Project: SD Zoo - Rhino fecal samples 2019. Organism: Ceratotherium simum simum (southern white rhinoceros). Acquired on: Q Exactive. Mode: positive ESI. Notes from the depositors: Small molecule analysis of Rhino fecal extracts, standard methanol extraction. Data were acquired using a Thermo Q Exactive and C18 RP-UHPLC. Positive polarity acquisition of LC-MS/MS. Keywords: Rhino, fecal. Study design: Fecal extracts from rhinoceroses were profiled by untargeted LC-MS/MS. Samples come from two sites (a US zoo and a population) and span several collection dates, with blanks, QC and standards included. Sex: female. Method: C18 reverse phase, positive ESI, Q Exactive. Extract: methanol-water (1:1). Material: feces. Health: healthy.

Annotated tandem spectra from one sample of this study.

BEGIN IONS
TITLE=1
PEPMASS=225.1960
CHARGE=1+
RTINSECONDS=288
61.0402 3
83.0856 11 C6H11+ from *C1CCCCC1
100.1121 51 C6H14N+ from *NC1CCCCC1
143.1181 12 C7H15N2O+ from *NC(=O)NC1CCCCC1
203.1114 4
225.1963 100 C13H25N2O+ (precursor)
END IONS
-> [M+H]+ of C13H24N2O: Dicyclohexylurea, O=C(NC1CCCCC1)NC1CCCCC1. Estimated probability 0.98.
Chance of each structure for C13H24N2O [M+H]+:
  Dicyclohexylurea, O=C(NC1CCCCC1)NC1CCCCC1: 98%
  something else: 2%

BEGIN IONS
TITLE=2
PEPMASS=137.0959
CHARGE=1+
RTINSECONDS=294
55.9349 21
56.9653 9
67.0545 21 C5H7+ (C4H6O lost)
69.0703 7 C5H9+ (C4H4O lost)
79.0544 10 C6H7+ (C3H6O lost)
81.0699 30 C6H9+ (C3H4O lost)
91.0542 10 C7H7+ (C2H6O lost)
92.9456 5
93.0698 13 C7H9+ (C2H4O lost)
95.0489 8 C6H7O+ (C3H6 lost)
95.0854 60 C7H11+ (C2H2O lost)
109.0646 12 C7H9O+ (C2H4 lost)
109.1011 19 C8H13+ (CO lost)
122.0361 23
122.0718 9 C8H10O+•
128.9507 39
137.0961 100 C9H13O+ (precursor)
END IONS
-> Ion formula C9H13O+; adduct and structure open. Estimated probability 1.00.

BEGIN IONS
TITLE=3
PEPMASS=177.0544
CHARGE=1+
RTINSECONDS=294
55.0546 2
67.0545 3
69.0702 6
79.0544 3
81.0700 11
83.0857 4
91.0542 2
93.0700 9 C7H9+ (C3O3 lost)
95.0488 2
95.0855 28
97.1012 1
105.0700 1
107.0855 20
109.1011 6
119.0493 2
119.0855 2
121.0283 5 C7H5O2+ (C3H4O lost)
121.1011 34
131.0852 2
135.1168 9
145.0281 1
149.0233 100 C8H5O3+ (C2H4 lost)
149.0960 2
149.1325 4
150.0266 5
159.1170 5
172.9518 2
177.0539 2 C10H9O3+ (precursor)
END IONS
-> Ion formula C10H9O3+; adduct and structure open. Estimated probability 0.96.
Chance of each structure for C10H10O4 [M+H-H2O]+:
  Monoethyl phthalate, CCOC(=O)c1ccccc1C(=O)O: 19%
  something else: 81%

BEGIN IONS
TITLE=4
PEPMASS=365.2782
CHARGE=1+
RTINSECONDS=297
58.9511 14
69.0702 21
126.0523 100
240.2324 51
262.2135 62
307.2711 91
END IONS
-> No annotation.

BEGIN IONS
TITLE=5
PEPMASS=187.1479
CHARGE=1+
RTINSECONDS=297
57.0702 2
67.0546 3 C5H7+
69.0699 2 C5H9+
79.0545 2 C6H7+
81.0703 4 C6H9+
91.0539 3 C7H7+ (C7H12 lost)
93.0698 4 C7H9+ (C7H10 lost)
95.0855 4 C7H11+ (C7H8 lost)
105.0700 7 C8H9+ (C6H10 lost)
107.0855 4 C8H11+ (C6H8 lost)
117.0697 5 C9H9+ (C5H10 lost)
119.0855 8 C9H11+ (C5H8 lost)
121.1003 2 C9H13+ (C5H6 lost)
131.0852 21 C10H11+ (C4H8 lost)
133.1010 4 C10H13+ (C4H6 lost)
145.1011 45 C11H13+ (C3H6 lost)
159.1169 14 C12H15+ (C2H4 lost)
187.1480 100 C14H19+ (precursor)
END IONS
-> Ion formula C14H19+; adduct and structure open. Estimated probability 0.99.

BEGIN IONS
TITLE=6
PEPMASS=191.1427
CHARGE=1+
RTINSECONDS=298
58.0653 5
69.0703 6 C5H9+
79.0544 8 C6H7+
81.0699 8 C6H9+
83.0852 6 C6H11+
89.0279 5
93.0700 9 C7H9+ (C6H10O lost)
95.0854 17 C7H11+ (C6H8O lost)
105.0701 11 C8H9+ (C5H10O lost)
107.0856 30 C8H11+ (C5H8O lost)
109.1014 6 C8H13+ (C5H6O lost)
119.0857 14 C9H11+ (C4H8O lost)
121.1008 18 C9H13+ (C4H6O lost)
131.0853 24 C10H11+ (C3H8O lost)
133.0646 7 C9H9O+ (C4H10 lost)
133.1008 20 C10H13+ (C3H6O lost)
135.0802 14 C9H11O+ (C4H8 lost)
135.1168 11 C10H15+ (C3H4O lost)
145.1012 18 C11H13+ (C2H6O lost)
147.1164 16 C11H15+ (C2H4O lost)
149.0961 16 C10H13O+ (C3H6 lost)
149.1320 10 C11H17+ (C2H2O lost)
161.1337 6
173.0963 8
173.1325 27 C13H17+ (H2O lost)
191.1427 100 C13H19O+ (precursor)
END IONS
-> Ion formula C13H19O+; adduct and structure open. Estimated probability 1.00.

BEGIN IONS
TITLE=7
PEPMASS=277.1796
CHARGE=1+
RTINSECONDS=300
67.0544 5 C5H7+
69.0702 4
79.0544 4 C6H7+
81.0700 15 C6H9+
93.0698 7 C7H9+
95.0855 7 C7H11+
107.0855 6 C8H11+
109.0648 6 C7H9O+
109.1011 4 C8H13+
111.0440 12 C6H7O2+
119.0853 3
121.1012 8 C9H13+
133.1009 4 C10H13+
135.1168 9 C10H15+
137.0596 100 C8H9O2+
138.0632 4
147.1165 6 C11H15+
149.0961 4 C10H13O+
149.1323 4
151.0751 3
161.0959 6 C11H13O+
163.1118 3
175.1120 4 C12H15O+
203.1798 4 C15H23+ (C2H2O3 lost)
213.1634 3
231.1742 6 C16H23O+ (CH2O2 lost)
249.1847 3
277.1799 7 C17H25O3+ (precursor)
END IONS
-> Ion formula C17H25O3+; adduct and structure open. Estimated probability 1.00.

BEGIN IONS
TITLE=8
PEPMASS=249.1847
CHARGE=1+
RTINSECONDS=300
55.0548 9 C4H7+
56.9652 9
67.0546 9 C5H7+
69.0702 11 C5H9+
81.0700 24 C6H9+
83.0496 8 C5H7O+
93.0700 12 C7H9+
95.0856 21 C7H11+
107.0853 15 C8H11+
109.0649 12 C7H9O+
109.1010 10 C8H13+
111.0440 21 C6H7O2+
119.0857 11 C9H11+
121.1010 16 C9H13+
123.1168 12 C9H15+
133.1010 17 C10H13+
135.0803 13 C9H11O+
135.1169 8 C10H15+
137.0597 100 C8H9O2+
147.1166 21 C11H15+
161.0961 21 C11H13O+ (C5H12O lost)
161.1326 11 C12H17+ (C4H8O2 lost)
175.1116 14 C12H15O+ (C4H10O lost)
175.1470 9 C13H19+ (C3H6O2 lost)
203.1790 18 C15H23+ (CH2O2 lost)
221.1908 8 C15H25O+ (CO lost)
231.1742 21 C16H23O+ (H2O lost)
249.1853 31 C16H25O2+ (precursor)
END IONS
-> Ion formula C16H25O2+; adduct and structure open. Estimated probability 0.99.

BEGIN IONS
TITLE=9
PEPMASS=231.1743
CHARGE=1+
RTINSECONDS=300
57.0703 42 C4H9+
71.0857 21 C5H11+
91.9243 19
93.9823 17
119.0855 28 C9H11+
121.1011 25 C9H13+
126.8263 21
128.8647 19
161.0961 52 C11H13O+ (C5H10 lost)
171.1169 43 C13H15+ (C3H8O lost)
173.1323 22 C13H17+ (C3H6O lost)
175.0151 25
175.1107 28 C12H15O+ (C4H8 lost)
203.1785 26 C15H23+ (CO lost)
212.2376 29
213.1647 30
231.1738 100 C16H23O+ (precursor)
END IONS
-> Ion formula C16H23O+; adduct and structure open. Estimated probability 0.95.
Chance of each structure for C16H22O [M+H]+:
  C=C(C)C1CC2(C)C(=O)C3(C)CC(=C)C2C1C3: 12%
  4b,8,8-trimethyl-3,4,4a,5,6,7-hexahydrofluoren-2-one, CC1(C)CCCC2(C)C1=CC1=CC(=O)CCC12: 12%
  CC(=O)C1=C(CC=C(C)C)CC2=C1CCCC2: 9%
  something else: 67%

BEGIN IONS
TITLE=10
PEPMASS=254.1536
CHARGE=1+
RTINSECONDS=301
55.0548 1
79.0545 2
81.0700 2
91.0541 3
105.0698 100 C8H9+
106.0728 3
109.1010 2
119.1413 2
121.1009 3
122.0963 60 C8H12N+
134.1775 2
254.1541 23 C17H20NO+ (precursor)
END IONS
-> Likely formula C17H19NO ([M+H]+, ion C17H20NO+). Estimated probability 1.00.

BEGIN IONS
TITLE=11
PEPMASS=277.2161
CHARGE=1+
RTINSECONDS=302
55.0545 7 C4H7+
67.0545 26 C5H7+
69.0700 12 C5H9+
79.0545 30 C6H7+
81.0701 34 C6H9+
83.0855 16 C6H11+
85.0651 9
91.0543 11 C7H7+
93.0699 52 C7H9+
95.0854 29 C7H11+
105.0697 10 C8H9+
107.0854 44 C8H11+
109.1012 16 C8H13+
111.0438 8
119.0855 12 C9H11+
121.1011 75 C9H13+
133.1010 16 C10H13+
135.1164 59 C10H15+
137.0597 50 C8H9O2+
145.1011 8 C11H13+
147.1163 15 C11H15+
149.1325 25 C11H17+
159.1167 10 C12H15+
163.1115 11 C11H15O+
177.1276 7
235.1680 11
259.2057 16
277.2156 100 C18H29O2+ (precursor)
END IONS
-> C18H30O3, seen as [M+H-H2O]+: FA 18:3;O.

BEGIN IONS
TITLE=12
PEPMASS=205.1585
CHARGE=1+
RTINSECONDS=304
79.0543 5 C6H7+
81.0700 14 C6H9+
91.0541 6 C7H7+
93.0699 17 C7H9+
95.0855 17 C7H11+
105.0698 14 C8H9+
107.0855 21 C8H11+ (C6H10O lost)
109.0648 8 C7H9O+ (C7H12 lost)
109.1009 5 C8H13+ (C6H8O lost)
111.0801 5 C7H11O+ (C7H10 lost)
113.9635 7
117.0699 4 C9H9+ (C5H12O lost)
119.0855 9 C9H11+ (C5H10O lost)
121.1011 8 C9H13+ (C5H8O lost)
131.0855 21 C10H11+ (C4H10O lost)
131.9743 5
133.1013 7 C10H13+ (C4H8O lost)
135.0803 6 C9H11O+ (C5H10 lost)
135.1167 4 C10H15+ (C4H6O lost)
145.1011 26 C11H13+ (C3H8O lost)
147.1169 13 C11H15+ (C3H6O lost)
149.0962 9 C10H13O+ (C4H8 lost)
159.1167 15 C12H15+ (C2H6O lost)
161.1325 30 C12H17+ (C2H4O lost)
177.1273 5 C12H17O+ (C2H4 lost)
187.1481 85 C14H19+ (H2O lost)
188.1515 6
205.1586 100 C14H21O+ (precursor)
END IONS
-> Ion formula C14H21O+; adduct and structure open. Estimated probability 1.00.

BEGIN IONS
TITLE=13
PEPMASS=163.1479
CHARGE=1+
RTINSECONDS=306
67.0546 5 C5H7+ (C7H12 lost)
69.0702 10 C5H9+ (C7H10 lost)
72.9374 22
79.0541 13 C6H7+ (C6H12 lost)
81.0698 35 C6H9+ (C6H10 lost)
90.9475 9
91.0539 9 C7H7+ (C5H12 lost)
93.0698 48 C7H9+ (C5H10 lost)
95.0855 33 C7H11+ (C5H8 lost)
100.0243 12
105.0702 9 C8H9+ (C4H10 lost)
107.0855 87 C8H11+ (C4H8 lost)
113.9636 69
118.0344 7
121.1010 40 C9H13+ (C3H6 lost)
131.0488 17
131.9741 36
135.1167 16 C10H15+ (C2H4 lost)
139.9827 6
140.0291 11
145.1011 12
163.1481 100 C12H19+ (precursor)
END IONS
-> Ion formula C12H19+; adduct and structure open. Estimated probability 0.99.

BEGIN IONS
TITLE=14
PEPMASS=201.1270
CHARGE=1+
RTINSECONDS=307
69.0701 1
79.0542 5 C6H7+
95.0857 2
105.0704 2 C8H9+ (C6H8O lost)
107.0490 4 C7H7O+ (C7H10 lost)
107.0854 3 C8H11+ (C6H6O lost)
117.0698 3 C9H9+ (C5H8O lost)
119.0856 4 C9H11+ (C5H6O lost)
131.0854 5 C10H11+ (C4H6O lost)
143.0857 2
144.0571 3
145.0647 30 C10H9O+ (C4H8 lost)
145.1012 12 C11H13+ (C3H4O lost)
158.0725 5
159.1171 8 C12H15+ (C2H2O lost)
173.0960 55 C12H13O+ (C2H4 lost)
173.1322 4 C13H17+ (CO lost)
174.0996 4
178.8612 2
201.1271 100 C14H17O+ (precursor)
END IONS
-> Ion formula C14H17O+; adduct and structure open. Estimated probability 1.00.
Chance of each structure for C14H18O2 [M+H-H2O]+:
  3-(4-ethoxyphenyl)cyclohex-2-en-1-ol, CCOc1ccc(C2=CC(O)CCC2)cc1: 9%
  cyclopenten-1-yl-(4-ethoxyphenyl)methanol, CCOc1ccc(C(O)C2=CCCC2)cc1: 5%
  6-(4-ethoxyphenyl)bicyclo[3.1.0]hexan-6-ol, CCOc1ccc(C2(O)C3CCCC32)cc1: 3%
  1-(4-ethoxyphenyl)cyclohex-2-en-1-ol, CCOc1ccc(C2(O)C=CCCC2)cc1: 3%
  something else: 80%

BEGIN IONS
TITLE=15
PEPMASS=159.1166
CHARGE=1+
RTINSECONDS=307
55.9348 5
79.0048 3
90.9767 8
102.0917 3
105.0700 5 C8H9+ (C4H6 lost)
117.0698 8 C9H9+ (C3H6 lost)
117.9595 5
119.0855 3 C9H11+ (C3H4 lost)
128.9506 4
129.0695 3 C10H9+ (C2H6 lost)
131.0855 20 C10H11+ (C2H4 lost)
144.0931 9 C11H12+•
146.9612 4
159.1168 100 C12H15+ (precursor)
END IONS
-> Ion formula C12H15+; adduct and structure open. Estimated probability 1.00.

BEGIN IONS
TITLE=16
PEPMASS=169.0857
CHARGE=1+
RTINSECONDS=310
71.0496 8 C4H7O+ (C5H6O2 lost)
81.0699 37 C6H9+ (C3H4O3 lost)
84.9596 14
95.0857 9 C7H11+ (C2H2O3 lost)
109.0648 100 C7H9O+ (C2H4O2 lost)
111.0440 28 C6H7O2+ (C3H6O lost)
123.0802 37 C8H11O+ (CH2O2 lost)
125.1071 10
125.9087 6
127.0751 17 C7H11O2+ (C2H2O lost)
153.8675 7
169.0874 12 C9H13O3+ (precursor)
END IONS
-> Likely formula C9H12O3 ([M+H]+, ion C9H13O3+). Estimated probability 0.87.
Chance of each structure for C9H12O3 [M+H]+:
  3-methyl-2-(3-oxobutyl)-2H-furan-5-one, CC(=O)CCC1OC(=O)C=C1C: 18%
  3,5-dimethyl-5-(2-oxopropyl)furan-2-one, CC(=O)CC1(C)C=C(C)C(=O)O1: 14%
  CC(=O)CCC1=C(C)COC1=O (in silico): 7%
  CC(=O)CC1OC(=O)C(C)=C1C (in silico): 3%
  something else: 58%

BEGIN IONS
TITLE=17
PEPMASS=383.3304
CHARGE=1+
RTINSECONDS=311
67.0546 8 C5H7+
69.0700 11 C5H9+
81.0701 27 C6H9+
93.0697 9 C7H9+
95.0854 22 C7H11+
105.0699 12 C8H9+
107.0854 17 C8H11+
109.1011 19 C8H13+
119.0852 12 C9H11+
121.1011 10 C9H13+
123.0411 10
131.0852 7 C10H11+
133.1011 11 C10H13+
135.1170 12 C10H15+
145.1008 14 C11H13+
147.1165 13 C11H15+
149.1316 8 C11H17+
159.1165 18 C12H15+
161.1320 12 C12H17+
173.1320 9 C13H17+
185.1333 9 C14H17+
189.1636 8 C14H21+
199.1474 8 C15H19+
213.1636 11 C16H21+
227.1794 14 C17H23+
241.1946 14 C18H25+
255.2104 12 C19H27+
383.3308 100 C27H43O+ (precursor)
END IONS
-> Ion formula C27H43O+; adduct and structure open. Estimated probability 1.00.

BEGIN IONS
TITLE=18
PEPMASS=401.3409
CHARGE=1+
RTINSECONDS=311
67.0546 9 C5H7+
69.0701 12 C5H9+
81.0700 22 C6H9+
85.0649 11 C5H9O+
95.0854 35 C7H11+
105.0697 13 C8H9+
107.0856 19 C8H11+
109.1011 13 C8H13+
119.0854 16 C9H11+
121.1012 13 C9H13+
123.0416 11
131.0854 10 C10H11+
133.1007 18 C10H13+
135.1166 13 C10H15+
137.0571 10
145.1009 29 C11H13+
147.1167 11 C11H15+
159.1167 17 C12H15+
161.1323 23 C12H17+
173.1321 11 C13H17+
185.1316 11 C14H17+
213.1628 14 C16H21+
215.1787 9 C16H23+
255.2098 13 C19H27+
275.2364 9 C19H31O+
383.3307 100 C27H43O+ (H2O lost)
384.3324 15
401.3416 29 C27H45O2+ (precursor)
END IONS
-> Ion formula C27H45O2+; adduct and structure open. Estimated probability 1.00.

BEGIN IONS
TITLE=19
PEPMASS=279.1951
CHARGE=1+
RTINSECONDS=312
55.0183 21 C3H3O+
55.0547 17 C4H7+
67.0545 29 C5H7+
69.0701 22 C5H9+
79.0545 13 C6H7+
81.0699 51 C6H9+
83.0492 75 C5H7O+
83.0856 14 C6H11+
93.0700 38 C7H9+
95.0855 83 C7H11+
105.0696 12 C8H9+
107.0855 36 C8H11+
109.0648 49 C7H9O+
109.1010 33 C8H13+
111.0803 34 C7H11O+
121.1008 20 C9H13+
123.0804 21 C8H11O+
123.1165 25 C9H15+
133.1012 13 C10H13+
135.0803 14 C9H11O+
135.1171 22 C10H15+
139.0752 70 C8H11O2+
149.1324 15 C11H17+
223.2056 79 C15H27O+ (C2O2 lost)
224.2089 13
251.2005 46 C16H27O2+ (CO lost)
261.1846 21 C17H25O2+ (H2O lost)
279.1953 100 C17H27O3+ (precursor)
END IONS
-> Ion formula C17H27O3+; adduct and structure open. Estimated probability 0.99.

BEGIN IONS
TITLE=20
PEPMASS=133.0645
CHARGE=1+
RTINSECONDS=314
79.0543 13 C6H7+ (C3H2O lost)
89.0020 3
91.0541 12 C7H7+ (C2H2O lost)
95.0491 3
99.0033 4
103.0539 9 C8H7+ (CH2O lost)
105.0698 87 C8H9+ (CO lost)
106.0732 4
122.0190 4
123.0801 23
131.0859 3
133.0647 100 C9H9O+ (precursor)
END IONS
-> Ion formula C9H9O+; adduct and structure open. Estimated probability 1.00.
